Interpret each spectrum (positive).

{"spectrum": "F1", "precursor_charge": "1+", "precursor": 262.1647, "moz": [59.0499, 60.0815, 84.0813, 85.0289, 86.0322, 86.0969, 90.0554, 103.0393, 104.1074, 132.0768, 142.9480, 144.1019, 145.0496, 164.9300, 200.1280, 244.8961, 246.1332, 262.1645], "rel_int": [6, 11, 3, 100, 4, 3, 6, 3, 4, 22, 8, 4, 8, 46, 3, 5, 5, 38], "ann": ["C3H7O+", "C3H10N+", "", "C4H5O2+", "", "", "C3H8NO2+", "", "C5H14NO+", "", "", "", "C6H9O4+", "", "", "", "C11H20NO5+ (CH4 lost)", "C12H24NO5+ precursor"]}
CAR 5:0;O, C12H23NO5, [M+H]+; acylcarnitine by its class-specific fragments. RT = 21 s

{"spectrum": "F2", "precursor_charge": "1+", "precursor": 130.0501, "moz": [60.0564, 69.0705, 84.0449, 84.0812, 86.0969, 87.0558, 90.0554, 130.0499], "rel_int": [3, 3, 25, 5, 98, 4, 100, 5], "ann": ["", "", "C4H6NO+ (CH2O2 lost)", "", "", "", "", "C5H8NO3+ precursor"]}
Composition C5H8NO3+; not identified further. Likely class: Carboxylic acids and derivatives. Confidence 0.99. RT = 23 s.
Structure candidates, most likely first: 0.30 Pyroglutamic acid, O=C1CCC(C(=O)O)N1 as [M+H]+ | 0.04 glutamic acid, NC(CCC(=O)O)C(=O)O as [M+H-H2O]+ | 0.66 other

{"spectrum": "F3", "precursor_charge": "1+", "precursor": 251.1137, "moz": [69.0705, 79.0548, 81.0704, 95.0859, 97.0651, 118.0863, 120.0810, 126.0220, 136.0617, 137.0457, 138.0498, 154.9415, 162.0773, 251.1133], "rel_int": [11, 3, 4, 4, 6, 36, 4, 24, 16, 100, 4, 3, 7, 34], "ann": ["C5H9+", "", "", "", "C6H9O+", "C5H12NO2+", "C8H10N+", "", "", "C5H5N4O+", "", "", "", "C11H15N4O3+ precursor"]}
Tentative composition C11H15N4O3+. Confidence 0.50. RT = 41 s

{"spectrum": "F4", "precursor_charge": "1+", "precursor": 248.1490, "moz": [60.0814, 85.0288, 86.0321, 86.0968, 87.0445, 98.9845, 103.0393, 118.0863, 132.0765, 136.0617, 153.0403, 189.0756, 223.9702, 248.1488], "rel_int": [9, 100, 4, 5, 3, 4, 11, 78, 6, 12, 4, 8, 3, 51], "ann": ["C3H10N+", "C4H5O2+", "", "C5H12N+", "", "", "C4H7O3+", "C5H12NO2+", "", "C4H10NO4+", "", "C8H13O5+ (C3H9N lost)", "", "C11H22NO5+ precursor"]}
Lipid: CAR 4:0;O (C11H21NO5, [M+H]+). The places of the oxygens and of any double bond are not determined. RT = 38 s

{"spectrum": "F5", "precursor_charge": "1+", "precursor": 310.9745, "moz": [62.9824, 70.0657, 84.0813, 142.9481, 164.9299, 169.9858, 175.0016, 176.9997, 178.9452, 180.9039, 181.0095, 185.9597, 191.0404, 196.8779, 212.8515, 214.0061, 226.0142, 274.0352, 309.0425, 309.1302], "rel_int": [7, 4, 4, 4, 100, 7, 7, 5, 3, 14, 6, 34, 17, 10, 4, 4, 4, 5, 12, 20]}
Not annotated. RT = 18 s

{"spectrum": "F6", "precursor_charge": "1+", "precursor": 369.3510, "moz": [57.0706, 67.0548, 69.0704, 71.0861, 81.0703, 83.0860, 93.0702, 95.0859, 97.1015, 105.0702, 107.0857, 109.1014, 119.0856, 121.1012, 123.1169, 133.1011, 135.1168, 147.1167, 149.1324, 161.1323, 175.1481, 369.3508], "rel_int": [19, 27, 24, 14, 57, 21, 23, 54, 15, 31, 21, 44, 26, 20, 15, 21, 33, 57, 18, 44, 18, 100], "ann": ["C4H9+", "C5H7+", "C5H9+", "C5H11+", "C6H9+", "C6H11+", "C7H9+", "C7H11+", "C7H13+", "C8H9+", "C8H11+", "C8H13+", "C9H11+", "C9H13+", "C9H15+", "C10H13+", "C10H15+", "C11H15+", "C11H17+", "C12H17+", "C13H19+", "C27H45+ precursor"]}
Composition C27H45+; not identified further. Likely class: Steroids and steroid derivatives. Confidence 1.00. RT = 12 s

{"spectrum": "F7", "precursor_charge": "1+", "precursor": 248.1491, "moz": [60.0815, 85.0289, 86.0322, 87.0445, 103.0393, 104.1073, 112.8960, 118.0864, 130.1088, 134.0324, 144.1019, 180.9040, 189.0758, 191.0408, 246.1810, 248.1489], "rel_int": [11, 100, 4, 3, 12, 10, 7, 30, 4, 5, 4, 6, 8, 3, 4, 55], "ann": ["C3H10N+", "C4H5O2+", "", "", "C4H7O3+", "C5H14NO+", "", "C5H12NO2+", "", "", "", "", "C8H13O5+ (C3H9N lost)", "", "", "C11H22NO5+ precursor"]}
acylcarnitine; CAR 4:0;O; C11H21NO5; [M+H]+. RT = 17 s

{"spectrum": "F8", "precursor_charge": "1+", "precursor": 220.1179, "moz": [57.0706, 59.0499, 67.0549, 70.0294, 72.0450, 85.0288, 85.0653, 90.0554, 95.0495, 98.0240, 103.0755, 116.0344, 124.0758, 136.9311, 142.0862, 154.9415, 172.9523, 184.0969, 195.9364, 197.9519, 202.1074, 220.1177], "rel_int": [7, 5, 6, 8, 11, 5, 9, 100, 7, 16, 7, 15, 19, 15, 7, 14, 7, 21, 7, 20, 32, 54], "ann": ["C4H9+", "C3H7O+", "C5H7+", "C3H4NO+", "C3H6NO+", "", "C5H9O+", "C3H8NO2+", "C6H7O+", "C4H4NO2+", "C5H11O2+", "C4H6NO3+", "C7H10NO+ (C2H8O4 lost)", "", "C7H12NO2+ (C2H6O3 lost)", "", "", "C9H14NO3+ (2 H2O lost)", "", "", "C9H16NO4+ (H2O lost)", "C9H18NO5+ precursor"]}
Level 3: C9H17NO5 | [M+H]+ | pantothenic acid or isomer | CC(C)(CO)C(O)C(=O)NCCC(=O)O. Compound class: Organic oxygen compounds > Organooxygen compounds. RT = 42 s

{"spectrum": "F9", "precursor_charge": "1+", "precursor": 204.1231, "moz": [60.0815, 70.0657, 85.0288, 86.0322, 145.0494, 146.9815, 204.1229], "rel_int": [13, 3, 100, 4, 10, 3, 30], "ann": ["C3H10N+ protonated trimethylamine", "", "C4H5O2+ acylcarnitine marker", "", "C6H9O4+ (C3H9N lost)", "", "C9H18NO4+ precursor"]}
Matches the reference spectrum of Acetylcarnitine. Formula C9H18NO4, ion [M]+, structure C[N+](C)(C)CC(CC(=O)O)OC(C)=O. Shorthand CAR 2:0. No standard was run, so an isomer is possible. Belongs to Fatty Acyls. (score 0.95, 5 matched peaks). RT = 15 s

{"spectrum": "F10", "precursor_charge": "1+", "precursor": 182.0813, "moz": [56.9429, 60.0814, 72.9376, 86.0968, 90.9481, 91.0546, 95.0495, 97.9692, 98.9845, 113.9638, 119.0492, 123.0441, 124.9998, 131.9740, 136.0756, 137.0793, 141.9585, 147.0439, 159.0129, 159.9690, 165.0544, 182.0802], "rel_int": [20, 7, 26, 36, 5, 25, 13, 12, 5, 67, 33, 47, 29, 5, 100, 8, 26, 17, 8, 7, 40, 7], "ann": ["", "", "", "", "", "C7H7+ benzyl/tropylium", "C6H7O+ (C3H5NO2 lost)", "", "", "", "C8H7O+ (CH5NO2 lost)", "C7H7O2+ (C2H5NO lost)", "", "", "C8H10NO+ tyrosine immonium", "", "", "C9H7O2+ (H2O + NH3 lost)", "", "", "C9H9O3+ (NH3 lost)", "C9H12NO3+ precursor"]}
[M+H]+ of C9H11NO3: Tyrosine, NC(Cc1ccc(O)cc1)C(=O)O. Likely class: Carboxylic acids and derivatives. Confidence 0.91. RT = 30 s.
Structure candidates for C9H11NO3 [M+H]+, most likely first: 0.91 Tyrosine, NC(Cc1ccc(O)cc1)C(=O)O | 0.09 other

{"spectrum": "F11", "precursor_charge": "1+", "precursor": 132.1017, "moz": [86.0969, 87.0559, 90.0554, 91.0586], "rel_int": [26, 4, 100, 4], "ann": ["C5H12N+ (CH2O2 lost)", "", "C3H8NO2+ (C3H6 lost)", ""]}
Ion C6H14NO2+, likely [M+H]+ of C6H13NO2; structure open. Confidence 0.99. RT = 19 s.
Structure candidates for C6H13NO2 [M+H]+, most likely first: 0.06 2-(propan-2-ylamino)propanoic acid, CC(C)NC(C)C(=O)O | 0.05 Leucine, CC(C)CC(N)C(=O)O | 0.89 other

{"spectrum": "F12", "precursor_charge": "1+", "precursor": 175.1190, "moz": [60.0563, 70.0657, 71.0690, 72.0813, 112.0870, 113.0708, 116.0708, 130.0975, 158.0923, 175.1189], "rel_int": [43, 100, 4, 4, 4, 4, 36, 14, 11, 49], "ann": ["", "C4H8N+", "", "C4H10N+", "C5H10N3+ (CH5NO2 lost)", "", "C5H10NO2+ (CH5N3 lost)", "C5H12N3O+ (CH3NO lost)", "C6H12N3O2+ (NH3 lost)", "C6H15N4O2+ precursor"]}
Level 2: Arginine | C6H14N4O2 | [M+H]+ | N=C(N)NCCCC(N)C(=O)O. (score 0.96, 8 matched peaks). RT = 22 s

{"spectrum": "F13", "precursor_charge": "1+", "precursor": 162.1124, "moz": [57.0342, 60.0814, 84.0448, 85.0288, 101.0601, 102.0916, 103.0392, 104.0426, 160.1332, 162.1123], "rel_int": [2, 28, 1, 13, 1, 11, 35, 2, 2, 100], "ann": ["C3H5O+", "C3H10N+", "", "C4H5O2+ (C3H11NO lost)", "C5H9O2+ (C2H7NO lost)", "C5H12NO+ (C2H4O2 lost)", "C4H7O3+ (C3H9N lost)", "", "", "C7H16NO3+ precursor"]}
Composition C7H16NO3+; not identified further. Likely class: Organonitrogen compounds. Confidence 1.00. RT = 26 s

{"spectrum": "F14", "precursor_charge": "1+", "precursor": 146.1176, "moz": [60.0814, 72.0813, 84.0448, 84.0812, 87.0445, 102.0552, 130.0499, 130.0863, 146.1175], "rel_int": [13, 14, 100, 23, 28, 11, 43, 5, 18], "ann": ["C3H10N+ (C4H6O2 lost)", "C4H10N+ (C3H6O2 lost)", "C4H6NO+ (C3H10O lost)", "C5H10N+ (C2H6O2 lost)", "C4H7O2+ (C3H9N lost)", "C4H8NO2+ (C3H8 lost)", "", "C6H12NO2+ (CH4 lost)", "C7H16NO2+ precursor"]}
Composition C7H16NO2+; not identified further. Confidence 1.00. RT = 24 s

{"spectrum": "F15", "precursor_charge": "1+", "precursor": 318.1908, "moz": [60.0814, 69.0705, 70.0656, 71.0497, 84.0448, 84.0813, 85.0288, 86.0968, 97.0650, 111.0444, 115.0756, 120.0809, 136.9309, 154.9412, 169.9856, 195.9335, 197.9516, 257.0918, 277.9176, 295.9285, 300.1436, 318.1906], "rel_int": [23, 44, 17, 21, 12, 16, 49, 37, 20, 11, 28, 11, 13, 13, 96, 11, 42, 30, 55, 12, 30, 100], "ann": ["C3H10N+", "C5H9+", "C4H8N+", "C4H7O+", "C4H6NO+", "C5H10N+", "C4H5O2+", "C5H12N+", "C6H9O+", "C6H7O2+", "C6H11O2+", "C8H10N+", "", "", "", "", "", "", "", "", "", "C15H28NO6+ precursor"]}
[M+H]+ of CAR 8:1;O2, C15H27NO6 (rule-based lipid annotation). The places of the oxygens and of any double bond are not determined. RT = 38 s

{"spectrum": "F16", "precursor_charge": "1+", "precursor": 262.1648, "moz": [60.0815, 67.0549, 69.0705, 81.0339, 81.0704, 84.0449, 84.0813, 85.0289, 86.0969, 90.0554, 95.0858, 98.9845, 128.0709, 132.0767, 140.0706, 164.9309, 181.9794, 197.9514, 214.1434, 238.9573, 260.1484, 262.1643], "rel_int": [10, 10, 10, 11, 10, 14, 10, 100, 15, 15, 11, 22, 11, 57, 18, 18, 19, 14, 26, 11, 22, 42], "ann": ["C3H10N+", "C5H7+", "C5H9+", "C5H5O+", "C6H9+", "C4H6NO+", "C5H10N+", "C4H5O2+", "C5H12N+", "C3H8NO2+", "C7H11+", "", "C6H10NO2+", "", "C7H10NO2+", "", "", "", "C11H20NO3+ (CH4O2 lost)", "", "", "C12H24NO5+ precursor"]}
Lipid: CAR 5:0;O (C12H23NO5, [M+H]+). RT = 43 s

{"spectrum": "F17", "precursor_charge": "1+", "precursor": 204.1230, "moz": [58.0658, 60.0814, 84.0811, 85.0288, 86.0322, 112.1122, 129.1386, 144.1019, 145.0494, 204.1228], "rel_int": [4, 14, 10, 100, 4, 33, 26, 3, 10, 34], "ann": ["C3H8N+", "C3H10N+", "C5H10N+", "C4H5O2+", "", "", "", "C7H14NO2+ (C2H4O2 lost)", "C6H9O4+ (C3H9N lost)", "C9H18NO4+ precursor"]}
Tentative: Acetylcarnitine (C9H17NO4, [M+H]+), CC(=O)OC(CC(=O)[O-])C[N+](C)(C)C, or a close isomer. Class: Lipids and lipid-like molecules / Fatty Acyls. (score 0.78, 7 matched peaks). RT = 27 s

{"spectrum": "F18", "precursor_charge": "1+", "precursor": 359.3150, "moz": [55.0550, 57.0343, 57.0706, 67.0549, 69.0705, 71.0861, 79.0549, 81.0704, 83.0861, 85.1016, 93.0704, 95.0859, 96.0892, 97.1015, 109.1015, 111.1172, 123.1171, 137.1326, 267.2684, 285.2787, 341.3046, 342.3091], "rel_int": [13, 9, 100, 31, 27, 66, 9, 51, 20, 38, 7, 57, 7, 28, 29, 9, 14, 8, 15, 8, 64, 12], "ann": ["C4H7+", "C3H5O+", "C4H9+", "C5H7+", "C5H9+", "C5H11+", "", "C6H9+", "C6H11+", "C6H13+", "", "C7H11+", "", "C7H13+", "C8H13+", "C8H15+", "C9H15+", "C10H17+", "C18H35O+ (C3H8O3 lost)", "C18H37O2+ (C3H6O2 lost)", "C21H41O3+ (H2O lost)", ""]}
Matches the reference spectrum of MG 18:0: C21H42O4, ion [M+H]+. Branching and the place of the chain on the backbone are not determined. RT = 3 s

{"spectrum": "F19", "precursor_charge": "1+", "precursor": 232.1543, "moz": [60.0815, 85.0289, 86.0322, 173.0809, 230.1580, 232.1541], "rel_int": [10, 100, 4, 11, 4, 32], "ann": ["C3H10N+", "C4H5O2+", "", "C8H13O4+ (C3H9N lost)", "", "C11H22NO4+ precursor"]}
Composition C11H22NO4+; not identified further. Likely class: Fatty Acyls. Confidence 1.00. RT = 43 s

{"spectrum": "F20", "precursor_charge": "1+", "precursor": 148.0604, "moz": [56.0502, 60.0814, 72.0813, 84.0448, 84.0812, 85.0481, 87.0444, 102.0553, 130.0499, 130.0862, 146.1173], "rel_int": [5, 4, 7, 100, 20, 5, 9, 14, 36, 4, 5], "ann": ["C3H6N+ (C2H4O4 lost)", "", "", "C4H6NO+ (CH2O2 + H2O lost)", "", "", "", "C4H8NO2+ (CH2O2 lost)", "C5H8NO3+ (H2O lost)", "", ""]}
Putatively glutamic acid (C5H9NO4, [M+H]+): NC(CCC(=O)O)C(=O)O No standard was run, so an isomer is possible. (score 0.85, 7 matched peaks). RT = 39 s

{"spectrum": "F21", "precursor_charge": "1+", "precursor": 130.0501, "moz": [60.0563, 84.0448, 84.0812, 86.0968, 87.0557, 90.0553, 130.0499], "rel_int": [3, 36, 7, 33, 4, 100, 7], "ann": ["", "C4H6NO+ (CH2O2 lost)", "", "", "", "", "C5H8NO3+ precursor"]}
Composition C5H8NO3+; not identified further. Confidence 0.99. RT = 36 s.
Structure candidates, most likely first: 0.30 Pyroglutamic acid, O=C1CCC(C(=O)O)N1 as [M+H]+ | 0.04 glutamic acid, NC(CCC(=O)O)C(=O)O as [M+H-H2O]+ | 0.66 other

{"spectrum": "F22", "precursor_charge": "1+", "precursor": 162.1125, "moz": [57.0342, 60.0815, 85.0289, 102.0917, 103.0393, 104.0425, 162.1124], "rel_int": [2, 29, 14, 12, 39, 2, 100], "ann": ["C3H5O+", "C3H10N+", "C4H5O2+ (C3H11NO lost)", "C5H12NO+ (C2H4O2 lost)", "C4H7O3+ (C3H9N lost)", "", "C7H16NO3+ precursor"]}
Composition C7H16NO3+; not identified further. Confidence 1.00. RT = 15 s

{"spectrum": "F23", "precursor_charge": "1+", "precursor": 175.1191, "moz": [60.0563, 70.0657, 71.0690, 72.0813, 86.0063, 92.9003, 112.0871, 113.0712, 116.0708, 128.0165, 128.9508, 130.0975, 132.0116, 133.9270, 135.0033, 151.9376, 158.0924, 159.0765, 175.1190], "rel_int": [44, 100, 4, 5, 23, 13, 4, 6, 34, 14, 8, 14, 7, 18, 3, 10, 10, 7, 49], "ann": ["", "C4H8N+", "", "C4H10N+", "", "", "", "C5H9N2O+ (CH6N2O lost)", "C5H10NO2+ (CH5N3 lost)", "", "", "C5H12N3O+ (CH3NO lost)", "", "", "", "", "C6H12N3O2+ (NH3 lost)", "", "C6H15N4O2+ precursor"]}
Composition C6H15N4O2+; not identified further. May be an in-source fragment. Confidence 1.00. RT = 43 s

{"spectrum": "F24", "precursor_charge": "1+", "precursor": 265.1115, "moz": [81.0452, 90.0554, 104.1073, 112.8957, 122.0714, 123.0751, 132.0768, 134.0325, 144.0477, 196.8781, 207.0146], "rel_int": [10, 7, 23, 4, 100, 4, 28, 30, 26, 4, 4], "ann": ["C4H5N2+", "", "", "", "C6H8N3+", "", "", "", "C6H10NOS+", "", ""]}
Composition C12H17N4OS+; not identified further. Likely class: Diazines. Confidence 1.00. RT = 17 s

{"spectrum": "F25", "precursor_charge": "1+", "precursor": 146.1176, "moz": [56.0501, 60.0815, 72.0813, 84.0448, 84.0812, 87.0445, 100.1124, 102.0553, 118.0651, 122.0193, 130.0499, 130.0862, 146.1174], "rel_int": [3, 8, 14, 100, 24, 19, 4, 13, 4, 4, 41, 6, 13], "ann": ["", "C3H10N+ (C4H6O2 lost)", "C4H10N+ (C3H6O2 lost)", "C4H6NO+ (C3H10O lost)", "C5H10N+ (C2H6O2 lost)", "C4H7O2+ (C3H9N lost)", "", "C4H8NO2+ (C3H8 lost)", "", "", "", "C6H12NO2+ (CH4 lost)", "C7H16NO2+ precursor"]}
Composition C7H16NO2+; not identified further. Confidence 1.00. RT = 42 s

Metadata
Sample origin: Mus musculus
MS platform: Q Exactive
Treatment: carnitine
Extract: methanol-water (1:1)
Material: heart slices
Latitude and longitude as deposited: 35.19 N, 97.44 W
Method: C8 column, positive mode, Q Exactive
Project: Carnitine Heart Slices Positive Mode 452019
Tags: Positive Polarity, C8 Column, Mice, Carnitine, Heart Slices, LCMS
